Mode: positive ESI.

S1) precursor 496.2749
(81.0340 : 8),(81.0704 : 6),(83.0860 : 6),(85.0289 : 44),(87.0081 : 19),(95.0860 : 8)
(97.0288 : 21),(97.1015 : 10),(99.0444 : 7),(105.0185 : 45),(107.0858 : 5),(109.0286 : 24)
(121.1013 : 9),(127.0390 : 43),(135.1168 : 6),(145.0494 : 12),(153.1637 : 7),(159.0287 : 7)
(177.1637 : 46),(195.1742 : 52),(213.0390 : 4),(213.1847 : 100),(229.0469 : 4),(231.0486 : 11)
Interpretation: Likely formula C22H38O11 ([M+NH4]+, ion C22H42NO11+). Estimated probability 0.98. RT = 4.3 min.
Peak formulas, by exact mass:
m/z 213.1847 C13H25O2+
m/z 213.0390 C9H9O6+
m/z 195.1742 C13H23O+
m/z 177.1637 C13H21+
m/z 159.0287 C6H7O5+
m/z 153.1637 C11H21+
m/z 145.0494 C6H9O4+
m/z 135.1168 C10H15+
m/z 127.0390 C6H7O3+
m/z 121.1013 C9H13+
m/z 109.0286 C6H5O2+
m/z 107.0858 C8H11+
m/z 105.0185 C3H5O4+
m/z 99.0444 C5H7O2+
m/z 97.1015 C7H13+
m/z 97.0288 C5H5O2+
m/z 95.0860 C7H11+
m/z 87.0081 C3H3O3+
m/z 85.0289 C4H5O2+
m/z 83.0860 C6H11+
m/z 81.0704 C6H9+
m/z 81.0340 C5H5O+

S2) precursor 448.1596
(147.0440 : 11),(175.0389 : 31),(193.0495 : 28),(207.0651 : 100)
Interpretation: Tentative composition C22H26NO9+. Estimated probability 0.73. RT = 4.5 min.
Peak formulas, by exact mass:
m/z 207.0651 C11H11O4+
m/z 193.0495 C10H9O4+
m/z 175.0389 C10H7O3+
m/z 147.0440 C9H7O2+

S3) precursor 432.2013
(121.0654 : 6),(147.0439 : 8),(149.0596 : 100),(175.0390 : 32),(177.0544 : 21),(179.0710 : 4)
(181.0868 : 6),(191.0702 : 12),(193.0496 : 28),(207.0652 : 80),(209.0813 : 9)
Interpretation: The ion is C23H30NO7+. Estimated probability 0.96. RT = 5.0 min.
Peak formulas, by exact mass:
m/z 209.0813 C11H13O4+
m/z 207.0652 C11H11O4+
m/z 193.0496 C10H9O4+
m/z 191.0702 C11H11O3+
m/z 181.0868 C10H13O3+
m/z 179.0710 C10H11O3+
m/z 177.0544 C10H9O3+
m/z 175.0390 C10H7O3+
m/z 149.0596 C9H9O2+
m/z 147.0439 C9H7O2+
m/z 121.0654 C8H9O+

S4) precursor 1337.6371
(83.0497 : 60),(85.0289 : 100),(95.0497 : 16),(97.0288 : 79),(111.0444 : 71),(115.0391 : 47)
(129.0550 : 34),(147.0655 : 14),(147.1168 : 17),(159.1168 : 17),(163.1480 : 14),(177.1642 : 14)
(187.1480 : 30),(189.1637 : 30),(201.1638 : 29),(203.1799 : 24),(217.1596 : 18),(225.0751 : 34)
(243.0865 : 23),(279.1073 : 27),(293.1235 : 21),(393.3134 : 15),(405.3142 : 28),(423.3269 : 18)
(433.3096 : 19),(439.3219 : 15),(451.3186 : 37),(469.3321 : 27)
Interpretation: The ion is C63H101O30+. Estimated probability 0.99. RT = 3.9 min.
Peak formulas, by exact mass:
m/z 469.3321 C30H45O4+
m/z 439.3219 C29H43O3+
m/z 433.3096 C30H41O2+
m/z 423.3269 C29H43O2+
m/z 293.1235 C12H21O8+
m/z 279.1073 C11H19O8+
m/z 243.0865 C11H15O6+
m/z 225.0751 C11H13O5+
m/z 217.1596 C15H21O+
m/z 203.1799 C15H23+
m/z 201.1638 C15H21+
m/z 189.1637 C14H21+
m/z 187.1480 C14H19+
m/z 177.1642 C13H21+
m/z 163.1480 C12H19+
m/z 159.1168 C12H15+
m/z 147.1168 C11H15+
m/z 147.0655 C6H11O4+
m/z 129.0550 C6H9O3+
m/z 115.0391 C5H7O3+
m/z 111.0444 C6H7O2+
m/z 97.0288 C5H5O2+
m/z 95.0497 C6H7O+
m/z 85.0289 C4H5O2+
m/z 83.0497 C5H7O+

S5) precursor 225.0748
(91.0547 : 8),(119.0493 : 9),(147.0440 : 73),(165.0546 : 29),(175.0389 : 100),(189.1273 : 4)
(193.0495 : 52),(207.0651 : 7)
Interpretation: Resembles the [M+H]+ spectrum of Asperochrin F (CC1OC(=O)c2c(ccc(O)c2O)C1O, m/z 211.0601); the precursor differs by +CH2. So [M+H]+ of C11H12O5. Suggests one more CH2 (methylated form or homolog). The formula is firmer than the structure. RT = 4.4 min.
Peak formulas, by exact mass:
m/z 207.0651 C11H11O4+ (loss of H2O)
m/z 193.0495 C10H9O4+ (loss of CH4O)
m/z 175.0389 C10H7O3+ (loss of CH6O2)
m/z 165.0546 C9H9O3+ (loss of C2H4O2)
m/z 147.0440 C9H7O2+ (loss of C2H6O3)
m/z 119.0493 C8H7O+
m/z 91.0547 C7H7+

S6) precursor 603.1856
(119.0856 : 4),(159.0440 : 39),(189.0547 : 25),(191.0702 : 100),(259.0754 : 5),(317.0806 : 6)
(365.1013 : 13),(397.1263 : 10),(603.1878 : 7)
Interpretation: Not annotated. RT = 5.5 min

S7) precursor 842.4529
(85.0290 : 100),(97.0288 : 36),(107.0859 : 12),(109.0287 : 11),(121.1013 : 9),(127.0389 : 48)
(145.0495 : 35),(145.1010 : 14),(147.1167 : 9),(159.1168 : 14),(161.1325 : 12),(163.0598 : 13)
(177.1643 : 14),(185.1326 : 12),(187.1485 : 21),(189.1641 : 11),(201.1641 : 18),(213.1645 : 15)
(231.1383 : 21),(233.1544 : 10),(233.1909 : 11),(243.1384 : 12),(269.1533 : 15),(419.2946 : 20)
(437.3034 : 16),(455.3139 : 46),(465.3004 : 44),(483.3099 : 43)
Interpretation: Likely formula C42H64O16 ([M+NH4]+, ion C42H68NO16+). Estimated probability 0.98. RT = 4.1 min.
Peak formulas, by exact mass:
m/z 483.3099 C30H43O5+
m/z 465.3004 C30H41O4+
m/z 419.2946 C29H39O2+
m/z 269.1533 C18H21O2+
m/z 243.1384 C16H19O2+
m/z 233.1909 C16H25O+
m/z 233.1544 C15H21O2+
m/z 231.1383 C15H19O2+
m/z 213.1645 C16H21+
m/z 201.1641 C15H21+
m/z 189.1641 C14H21+
m/z 187.1485 C14H19+
m/z 185.1326 C14H17+
m/z 177.1643 C13H21+
m/z 163.0598 C6H11O5+
m/z 161.1325 C12H17+
m/z 159.1168 C12H15+
m/z 147.1167 C11H15+
m/z 145.1010 C11H13+
m/z 145.0495 C6H9O4+
m/z 127.0389 C6H7O3+
m/z 121.1013 C9H13+
m/z 109.0287 C6H5O2+
m/z 107.0859 C8H11+
m/z 97.0288 C5H5O2+
m/z 85.0290 C4H5O2+

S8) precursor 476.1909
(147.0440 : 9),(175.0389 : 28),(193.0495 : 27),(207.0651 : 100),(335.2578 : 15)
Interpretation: Tentative composition C24H30NO9+. Another ion of the same compound would help confirm this. Estimated probability 0.64. RT = 5.1 min.
Peak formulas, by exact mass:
m/z 207.0651 C11H11O4+
m/z 193.0495 C10H9O4+
m/z 175.0389 C10H7O3+
m/z 147.0440 C9H7O2+

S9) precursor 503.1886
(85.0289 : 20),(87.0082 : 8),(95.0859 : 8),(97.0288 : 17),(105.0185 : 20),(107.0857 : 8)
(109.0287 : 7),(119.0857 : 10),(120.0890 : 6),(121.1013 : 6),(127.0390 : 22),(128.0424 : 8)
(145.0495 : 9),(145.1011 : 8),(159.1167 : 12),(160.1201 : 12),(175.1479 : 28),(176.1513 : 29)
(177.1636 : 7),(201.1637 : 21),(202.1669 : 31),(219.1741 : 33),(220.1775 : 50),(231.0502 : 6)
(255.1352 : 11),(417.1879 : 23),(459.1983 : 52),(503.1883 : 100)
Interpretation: The ion is C24H32NaO10+. Another ion of the same compound would help confirm this. Estimated probability 0.96. RT = 4.1 min.
Peak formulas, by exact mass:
m/z 503.1883 precursor
m/z 459.1983 C23H32NaO8+ (loss of CO2)
m/z 417.1879 C21H30NaO7+ (loss of C3H2O3)
m/z 255.1352 C15H20NaO2+
m/z 231.0502 C9H11O7+
m/z 219.1741 C15H23O+
m/z 201.1637 C15H21+
m/z 177.1636 C13H21+
m/z 175.1479 C13H19+
m/z 159.1167 C12H15+
m/z 145.1011 C11H13+
m/z 145.0495 C6H9O4+
m/z 127.0390 C6H7O3+
m/z 121.1013 C9H13+
m/z 119.0857 C9H11+
m/z 109.0287 C6H5O2+
m/z 107.0857 C8H11+
m/z 105.0185 C3H5O4+
m/z 97.0288 C5H5O2+
m/z 95.0859 C7H11+
m/z 87.0082 C3H3O3+
m/z 85.0289 C4H5O2+

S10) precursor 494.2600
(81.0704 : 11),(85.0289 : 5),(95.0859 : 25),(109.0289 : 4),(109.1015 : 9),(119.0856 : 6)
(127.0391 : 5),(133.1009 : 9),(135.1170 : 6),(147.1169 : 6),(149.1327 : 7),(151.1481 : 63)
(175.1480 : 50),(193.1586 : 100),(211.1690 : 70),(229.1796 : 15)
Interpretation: Likely formula C22H36O11 ([M+NH4]+, ion C22H40NO11+). Likely class: Fatty Acyls. Estimated probability 0.98. RT = 4.0 min.
Peak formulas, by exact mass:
m/z 229.1796 C13H25O3+
m/z 211.1690 C13H23O2+
m/z 193.1586 C13H21O+
m/z 175.1480 C13H19+
m/z 151.1481 C11H19+
m/z 149.1327 C11H17+
m/z 147.1169 C11H15+
m/z 135.1170 C10H15+
m/z 133.1009 C10H13+
m/z 127.0391 C6H7O3+
m/z 119.0856 C9H11+
m/z 109.1015 C8H13+
m/z 109.0289 C6H5O2+
m/z 95.0859 C7H11+
m/z 85.0289 C4H5O2+
m/z 81.0704 C6H9+

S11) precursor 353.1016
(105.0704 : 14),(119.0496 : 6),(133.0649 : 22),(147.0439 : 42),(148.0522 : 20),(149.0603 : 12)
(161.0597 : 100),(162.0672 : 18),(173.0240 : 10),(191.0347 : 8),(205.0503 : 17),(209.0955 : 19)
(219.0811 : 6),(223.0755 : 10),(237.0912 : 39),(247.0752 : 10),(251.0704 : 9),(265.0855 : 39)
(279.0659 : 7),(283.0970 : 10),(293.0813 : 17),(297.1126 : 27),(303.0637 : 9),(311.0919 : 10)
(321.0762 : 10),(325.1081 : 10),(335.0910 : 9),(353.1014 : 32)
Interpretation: The ion is C20H17O6+. Estimated probability 0.94. RT = 5.0 min.
Peak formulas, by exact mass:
m/z 353.1014 precursor
m/z 335.0910 C20H15O5+ (loss of H2O)
m/z 325.1081 C19H17O5+ (loss of CO)
m/z 321.0762 C19H13O5+ (loss of CH4O)
m/z 311.0919 C18H15O5+ (loss of C2H2O)
m/z 297.1126 C18H17O4+ (loss of C2O2)
m/z 293.0813 C18H13O4+ (loss of C2H4O2)
m/z 283.0970 C17H15O4+ (loss of C3H2O2)
m/z 279.0659 C17H11O4+ (loss of C3H6O2)
m/z 265.0855 C17H13O3+ (loss of C3H4O3)
m/z 251.0704 C16H11O3+
m/z 247.0752 C17H11O2+
m/z 237.0912 C16H13O2+
m/z 223.0755 C15H11O2+
m/z 219.0811 C16H11O+
m/z 209.0955 C15H13O+
m/z 205.0503 C11H9O4+
m/z 191.0347 C10H7O4+
m/z 162.0672 C10H10O2+•
m/z 161.0597 C10H9O2+
m/z 149.0603 C9H9O2+
m/z 148.0522 C9H8O2+•
m/z 147.0439 C9H7O2+
m/z 133.0649 C9H9O+
m/z 119.0496 C8H7O+
m/z 105.0704 C8H9+

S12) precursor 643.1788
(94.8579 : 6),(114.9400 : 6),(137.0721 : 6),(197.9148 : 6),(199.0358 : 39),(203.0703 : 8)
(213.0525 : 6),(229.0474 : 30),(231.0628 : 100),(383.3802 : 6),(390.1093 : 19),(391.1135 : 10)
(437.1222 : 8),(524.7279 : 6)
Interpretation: Likely formula C33H32O12 ([M+Na]+, ion C33H32NaO12+). Estimated probability 0.93. RT = 4.9 min.
Peak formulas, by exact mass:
m/z 437.1222 C22H22NaO8+
m/z 231.0628 C11H12NaO4+
m/z 229.0474 C11H10NaO4+
m/z 213.0525 C11H10NaO3+
m/z 203.0703 C12H11O3+
Possible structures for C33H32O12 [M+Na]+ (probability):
6% COC(=O)C=Cc1ccc(OC(=Cc2ccc(OC(=Cc3ccc(OC)c(OC)c3)C(=O)OC)c(OC)c2)C(=O)O)c(OC)c1 (in silico)
6% CCOC(=O)C=Cc1cc(OC)c(O)c(-c2cc(C=C(Oc3ccc(C=CC(=O)OC)cc3OC)C(=O)O)cc(OC)c2O)c1 (in silico)
88% none of these

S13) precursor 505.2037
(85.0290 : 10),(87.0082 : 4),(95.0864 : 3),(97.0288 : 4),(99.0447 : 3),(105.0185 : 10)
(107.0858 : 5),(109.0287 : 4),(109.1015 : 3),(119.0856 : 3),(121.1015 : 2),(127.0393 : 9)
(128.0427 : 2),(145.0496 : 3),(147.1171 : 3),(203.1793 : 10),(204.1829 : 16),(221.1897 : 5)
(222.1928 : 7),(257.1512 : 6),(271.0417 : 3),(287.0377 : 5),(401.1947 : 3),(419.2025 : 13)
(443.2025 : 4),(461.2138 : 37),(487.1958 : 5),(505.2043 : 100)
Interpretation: Likely formula C24H34O10 ([M+Na]+, ion C24H34NaO10+). Estimated probability 0.97. RT = 4.3 min.
Peak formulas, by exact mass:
m/z 505.2043 precursor
m/z 487.1958 C24H32NaO9+ (loss of H2O)
m/z 461.2138 C23H34NaO8+ (loss of CO2)
m/z 401.1947 C21H30NaO6+
m/z 287.0377 C9H12NaO9+
m/z 257.1512 C15H22NaO2+
m/z 221.1897 C15H25O+
m/z 203.1793 C15H23+
m/z 147.1171 C11H15+
m/z 145.0496 C6H9O4+
m/z 127.0393 C6H7O3+
m/z 121.1015 C9H13+
m/z 119.0856 C9H11+
m/z 109.1015 C8H13+
m/z 109.0287 C6H5O2+
m/z 107.0858 C8H11+
m/z 105.0185 C3H5O4+
m/z 99.0447 C5H7O2+
m/z 97.0288 C5H5O2+
m/z 95.0864 C7H11+
m/z 87.0082 C3H3O3+
m/z 85.0290 C4H5O2+

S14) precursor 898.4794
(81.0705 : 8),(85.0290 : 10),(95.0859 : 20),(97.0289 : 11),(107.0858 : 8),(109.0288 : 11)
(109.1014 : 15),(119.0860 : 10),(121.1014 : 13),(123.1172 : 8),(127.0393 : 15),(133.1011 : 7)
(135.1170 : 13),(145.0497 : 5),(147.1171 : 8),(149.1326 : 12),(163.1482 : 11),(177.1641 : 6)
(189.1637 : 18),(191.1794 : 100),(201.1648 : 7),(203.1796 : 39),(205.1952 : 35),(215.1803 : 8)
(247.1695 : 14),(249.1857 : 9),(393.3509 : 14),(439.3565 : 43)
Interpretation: Likely formula C45H68O17 ([M+NH4]+, ion C45H72NO17+). Likely class: Prenol lipids. Estimated probability 0.97. RT = 4.6 min.
Peak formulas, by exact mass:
m/z 439.3565 C30H47O2+
m/z 393.3509 C29H45+
m/z 249.1857 C16H25O2+
m/z 247.1695 C16H23O2+
m/z 215.1803 C16H23+
m/z 205.1952 C15H25+
m/z 203.1796 C15H23+
m/z 201.1648 C15H21+
m/z 191.1794 C14H23+
m/z 189.1637 C14H21+
m/z 177.1641 C13H21+
m/z 163.1482 C12H19+
m/z 149.1326 C11H17+
m/z 147.1171 C11H15+
m/z 145.0497 C6H9O4+
m/z 135.1170 C10H15+
m/z 133.1011 C10H13+
m/z 127.0393 C6H7O3+
m/z 123.1172 C9H15+
m/z 121.1014 C9H13+
m/z 119.0860 C9H11+
m/z 109.1014 C8H13+
m/z 109.0288 C6H5O2+
m/z 107.0858 C8H11+
m/z 97.0289 C5H5O2+
m/z 95.0859 C7H11+
m/z 85.0290 C4H5O2+
m/z 81.0705 C6H9+

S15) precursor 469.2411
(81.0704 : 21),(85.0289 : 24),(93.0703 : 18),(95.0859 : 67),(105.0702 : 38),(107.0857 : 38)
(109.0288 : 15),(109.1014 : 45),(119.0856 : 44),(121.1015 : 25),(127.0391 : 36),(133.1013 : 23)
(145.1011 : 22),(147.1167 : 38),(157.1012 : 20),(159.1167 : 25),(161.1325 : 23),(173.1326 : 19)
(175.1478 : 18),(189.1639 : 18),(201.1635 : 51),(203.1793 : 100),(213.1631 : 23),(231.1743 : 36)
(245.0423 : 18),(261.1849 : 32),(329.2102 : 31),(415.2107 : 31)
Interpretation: The ion is C24H37O9+. Estimated probability 0.98. RT = 4.0 min.
Peak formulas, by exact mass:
m/z 261.1849 C17H25O2+
m/z 231.1743 C16H23O+
m/z 213.1631 C16H21+
m/z 203.1793 C15H23+
m/z 201.1635 C15H21+
m/z 189.1639 C14H21+
m/z 175.1478 C13H19+
m/z 173.1326 C13H17+
m/z 161.1325 C12H17+
m/z 159.1167 C12H15+
m/z 157.1012 C12H13+
m/z 147.1167 C11H15+
m/z 145.1011 C11H13+
m/z 133.1013 C10H13+
m/z 127.0391 C6H7O3+
m/z 121.1015 C9H13+
m/z 119.0856 C9H11+
m/z 109.1014 C8H13+
m/z 109.0288 C6H5O2+
m/z 107.0857 C8H11+
m/z 105.0702 C8H9+
m/z 95.0859 C7H11+
m/z 93.0703 C7H9+
m/z 85.0289 C4H5O2+
m/z 81.0704 C6H9+

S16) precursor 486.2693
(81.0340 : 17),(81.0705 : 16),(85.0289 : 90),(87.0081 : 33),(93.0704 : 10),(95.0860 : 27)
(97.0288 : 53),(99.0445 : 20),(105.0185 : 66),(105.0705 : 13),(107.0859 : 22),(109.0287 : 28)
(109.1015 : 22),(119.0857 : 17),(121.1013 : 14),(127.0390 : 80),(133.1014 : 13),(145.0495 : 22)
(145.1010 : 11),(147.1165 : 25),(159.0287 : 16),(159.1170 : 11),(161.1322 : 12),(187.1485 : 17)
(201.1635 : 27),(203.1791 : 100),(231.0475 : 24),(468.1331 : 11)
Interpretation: Likely formula C24H36O9 ([M+NH4]+, ion C24H40NO9+). Likely class: Prenol lipids. Estimated probability 0.97. RT = 4.1 min.
Peak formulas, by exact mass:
m/z 203.1791 C15H23+
m/z 201.1635 C15H21+
m/z 187.1485 C14H19+
m/z 161.1322 C12H17+
m/z 159.1170 C12H15+
m/z 159.0287 C6H7O5+
m/z 147.1165 C11H15+
m/z 145.1010 C11H13+
m/z 145.0495 C6H9O4+
m/z 133.1014 C10H13+
m/z 127.0390 C6H7O3+
m/z 121.1013 C9H13+
m/z 119.0857 C9H11+
m/z 109.1015 C8H13+
m/z 109.0287 C6H5O2+
m/z 107.0859 C8H11+
m/z 105.0705 C8H9+
m/z 105.0185 C3H5O4+
m/z 99.0445 C5H7O2+
m/z 97.0288 C5H5O2+
m/z 95.0860 C7H11+
m/z 93.0704 C7H9+
m/z 87.0081 C3H3O3+
m/z 85.0289 C4H5O2+
m/z 81.0705 C6H9+
m/z 81.0340 C5H5O+

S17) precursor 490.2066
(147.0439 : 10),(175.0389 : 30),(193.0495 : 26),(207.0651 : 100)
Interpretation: Tentative composition C25H32NO9+. Estimated probability 0.51. RT = 5.1 min.
Peak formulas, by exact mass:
m/z 207.0651 C11H11O4+
m/z 193.0495 C10H9O4+
m/z 175.0389 C10H7O3+
m/z 147.0439 C9H7O2+

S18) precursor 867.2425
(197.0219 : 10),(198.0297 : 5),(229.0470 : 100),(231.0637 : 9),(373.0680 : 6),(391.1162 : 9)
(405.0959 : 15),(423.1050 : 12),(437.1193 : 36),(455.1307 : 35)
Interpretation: Unassigned. RT = 4.7 min

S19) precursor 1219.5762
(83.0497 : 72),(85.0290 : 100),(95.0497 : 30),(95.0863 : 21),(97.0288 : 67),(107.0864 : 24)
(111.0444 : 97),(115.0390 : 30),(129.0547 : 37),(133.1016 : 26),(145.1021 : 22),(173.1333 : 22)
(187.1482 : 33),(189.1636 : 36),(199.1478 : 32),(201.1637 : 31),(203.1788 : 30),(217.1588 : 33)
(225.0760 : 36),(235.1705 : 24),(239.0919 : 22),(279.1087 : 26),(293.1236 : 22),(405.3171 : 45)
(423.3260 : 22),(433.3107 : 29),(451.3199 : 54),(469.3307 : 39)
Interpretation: The ion is C58H91O27+. Likely class: Prenol lipids. Estimated probability 0.99. RT = 4.0 min.
Peak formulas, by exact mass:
m/z 469.3307 C30H45O4+
m/z 451.3199 C30H43O3+
m/z 433.3107 C30H41O2+
m/z 423.3260 C29H43O2+
m/z 405.3171 C29H41O+
m/z 293.1236 C12H21O8+
m/z 279.1087 C11H19O8+
m/z 239.0919 C12H15O5+
m/z 235.1705 C15H23O2+
m/z 225.0760 C11H13O5+
m/z 217.1588 C15H21O+
m/z 203.1788 C15H23+
m/z 201.1637 C15H21+
m/z 199.1478 C15H19+
m/z 189.1636 C14H21+
m/z 187.1482 C14H19+
m/z 173.1333 C13H17+
m/z 145.1021 C11H13+
m/z 133.1016 C10H13+
m/z 129.0547 C6H9O3+
m/z 115.0390 C5H7O3+
m/z 111.0444 C6H7O2+
m/z 107.0864 C8H11+
m/z 97.0288 C5H5O2+
m/z 95.0863 C7H11+
m/z 95.0497 C6H7O+
m/z 85.0290 C4H5O2+
m/z 83.0497 C5H7O+

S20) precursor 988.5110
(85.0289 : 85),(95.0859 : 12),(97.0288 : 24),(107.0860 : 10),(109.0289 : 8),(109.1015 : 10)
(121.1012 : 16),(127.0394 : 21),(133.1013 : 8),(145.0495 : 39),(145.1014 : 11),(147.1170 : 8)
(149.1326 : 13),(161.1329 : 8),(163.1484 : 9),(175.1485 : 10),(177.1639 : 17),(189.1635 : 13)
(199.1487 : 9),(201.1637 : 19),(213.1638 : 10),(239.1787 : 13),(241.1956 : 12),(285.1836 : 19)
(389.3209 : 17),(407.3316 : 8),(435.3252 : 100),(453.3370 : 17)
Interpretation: Likely formula C48H74O20 ([M+NH4]+, ion C48H78NO20+). Estimated probability 0.97. RT = 4.0 min.
Peak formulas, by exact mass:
m/z 453.3370 C30H45O3+
m/z 435.3252 C30H43O2+
m/z 407.3316 C29H43O+
m/z 389.3209 C29H41+
m/z 241.1956 C18H25+
m/z 213.1638 C16H21+
m/z 201.1637 C15H21+
m/z 199.1487 C15H19+
m/z 189.1635 C14H21+
m/z 177.1639 C13H21+
m/z 175.1485 C13H19+
m/z 163.1484 C12H19+
m/z 161.1329 C12H17+
m/z 149.1326 C11H17+
m/z 147.1170 C11H15+
m/z 145.1014 C11H13+
m/z 145.0495 C6H9O4+
m/z 133.1013 C10H13+
m/z 127.0394 C6H7O3+
m/z 121.1012 C9H13+
m/z 109.1015 C8H13+
m/z 109.0289 C6H5O2+
m/z 107.0860 C8H11+
m/z 97.0288 C5H5O2+
m/z 95.0859 C7H11+
m/z 85.0289 C4H5O2+

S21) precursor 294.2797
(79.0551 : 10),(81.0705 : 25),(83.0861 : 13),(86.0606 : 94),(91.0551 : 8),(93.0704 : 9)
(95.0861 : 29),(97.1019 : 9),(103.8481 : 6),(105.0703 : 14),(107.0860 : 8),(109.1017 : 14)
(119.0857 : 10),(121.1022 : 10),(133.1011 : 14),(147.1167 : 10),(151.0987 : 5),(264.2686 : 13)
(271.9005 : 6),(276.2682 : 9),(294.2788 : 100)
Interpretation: The ion is C19H36NO+. Estimated probability 0.99. RT = 4.8 min.
Peak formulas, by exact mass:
m/z 294.2788 precursor
m/z 276.2682 C19H34N+ (loss of H2O)
m/z 264.2686 C18H34N+ (loss of CH2O)
m/z 147.1167 C11H15+
m/z 133.1011 C10H13+
m/z 121.1022 C9H13+
m/z 119.0857 C9H11+
m/z 109.1017 C8H13+
m/z 107.0860 C8H11+
m/z 105.0703 C8H9+
m/z 97.1019 C7H13+
m/z 95.0861 C7H11+
m/z 93.0704 C7H9+
m/z 91.0551 C7H7+
m/z 86.0606 C4H8NO+
m/z 83.0861 C6H11+
m/z 81.0705 C6H9+
m/z 79.0551 C6H7+

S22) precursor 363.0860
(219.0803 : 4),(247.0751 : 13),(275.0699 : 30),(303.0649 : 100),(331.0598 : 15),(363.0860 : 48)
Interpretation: Tentative composition C21H15O6+. Estimated probability 0.81. RT = 4.8 min.
Peak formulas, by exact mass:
m/z 363.0860 precursor
m/z 331.0598 C20H11O5+ (loss of CH4O)
m/z 303.0649 C19H11O4+ (loss of C2H4O2)
m/z 275.0699 C18H11O3+ (loss of C3H4O3)
m/z 247.0751 C17H11O2+
m/z 219.0803 C16H11O+

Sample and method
Organism or sample type: Stachytarpheta cayennensis
Mass spectrometer: Q Exactive
Preparation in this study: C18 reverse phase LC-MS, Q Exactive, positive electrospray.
Sample metadata: method: C18 reverse phase, positive mode, Q Exactive; latitude and longitude as deposited: 21.63 N, 158.05 W; extract: methanol-water (4:1); material: plant
Data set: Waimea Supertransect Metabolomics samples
